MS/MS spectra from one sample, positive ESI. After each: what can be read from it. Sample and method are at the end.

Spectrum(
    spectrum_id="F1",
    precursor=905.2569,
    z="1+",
    ms2=[(66.0320, 4), (82.9217, 6), (85.0288, 10, "C4H5O2+"), (129.0548, 6, "C6H9O3+"), (133.0498, 4, "C5H9O4+"), (274.1674, 5), (303.0497, 100, "C15H11O7+"), (336.7024, 7), (336.7415, 15), (369.0601, 5, "C19H13O8+"), (380.1252, 5), (416.1749, 5), (426.3395, 8), (465.1035, 49, "C21H21O12+"), (746.2864, 10)]
)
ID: Likely formula C38H48O25 ([M+H]+, ion C38H49O25+). Estimated probability 0.95. RT 3.4 min.

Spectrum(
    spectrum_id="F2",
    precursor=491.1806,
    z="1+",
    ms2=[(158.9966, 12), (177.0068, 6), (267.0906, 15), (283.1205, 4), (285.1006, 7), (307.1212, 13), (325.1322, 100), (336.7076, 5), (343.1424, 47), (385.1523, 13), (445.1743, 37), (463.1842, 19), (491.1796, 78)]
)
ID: No confident match or formula. RT 3.4 min.

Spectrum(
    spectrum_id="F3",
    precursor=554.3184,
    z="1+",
    ms2=[(85.0290, 6, "C4H5O2+"), (99.0808, 5, "C6H11O+"), (121.1013, 8, "C9H13+"), (145.0493, 8, "C6H9O4+"), (177.1637, 100, "C13H21+"), (195.1743, 20, "C13H23O+"), (213.1847, 35, "C13H25O2+")]
)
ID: Likely formula C25H44O12 ([M+NH4]+, ion C25H48NO12+). Estimated probability 0.99. RT 4.0 min.

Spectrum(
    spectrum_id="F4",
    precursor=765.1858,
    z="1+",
    ms2=[(317.0838, 7), (331.1005, 12, "C12H20NaO9+"), (427.1905, 4), (463.1421, 100), (513.4860, 4), (603.0791, 7, "C21H24NaO19+"), (695.1878, 5, "C31H35O18+"), (765.1819, 59, "C32H38NaO20+ precursor")]
)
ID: quercetin 3-(2G-xylosylrutinoside), CC1OC(OCC2OC(Oc3c(-c4ccc(O)c(O)c4)oc4cc(O)cc(O)c4c3=O)C(OC3OCC(O)C(O)C3O)C(O)C2O)C(O)C(O)C1O or a close isomer (C32H38O20, [M+Na]+). Estimated probability 0.93. RT 4.1 min.
Chance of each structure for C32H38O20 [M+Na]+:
  quercetin 3-(2G-xylosylrutinoside), CC1OC(OCC2OC(Oc3c(-c4ccc(O)c(O)c4)oc4cc(O)cc(O)c4c3=O)C(OC3OCC(O)C(O)C3O)C(O)C2O)C(O)C(O)C1O, p=0.08
  CC1OC(OCC2OC(Oc3c(-c4ccc(O)c(O)c4)oc4cc(O)cc(O)c4c3=O)C(OC3OCC(O)(CO)C3O)C(O)C2O)C(O)C(O)C1O, p=0.07
  Helicianeoide B, CC1OC(Oc2c(-c3ccc(O)c(O)c3)oc3cc(O)cc(O)c3c2=O)C(OC2OC(COC3OCC(O)C(O)C3O)C(O)C(O)C2O)C(O)C1O, p=0.04
  CC1OC(OCC2OC(Oc3c(-c4ccc(O)c(O)c4)oc4cc(O)cc(O)c4c3=O)C(O)C(OC3OCC(O)C(O)C3O)C2O)C(O)C(O)C1O, p=0.03
  something else, p=0.78

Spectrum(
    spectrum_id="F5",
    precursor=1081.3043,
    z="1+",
    ms2=[(97.0289, 8, "C5H5O2+"), (167.0337, 10, "C8H7O4+"), (177.0546, 39, "C10H9O3+"), (245.0811, 4, "C14H13O4+"), (291.0864, 10, "C15H15O6+"), (303.0498, 100, "C15H11O7+"), (465.1028, 14, "C21H21O12+")]
)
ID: Composition C48H57O28+; not identified further. Estimated probability 0.91. RT 4.1 min.

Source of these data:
Source: Lathyrus sativus
Acquired on: Orbitrap Fusion
Setting: botanical garden, adult live plants
Data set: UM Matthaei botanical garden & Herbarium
Tags: Plant peptides
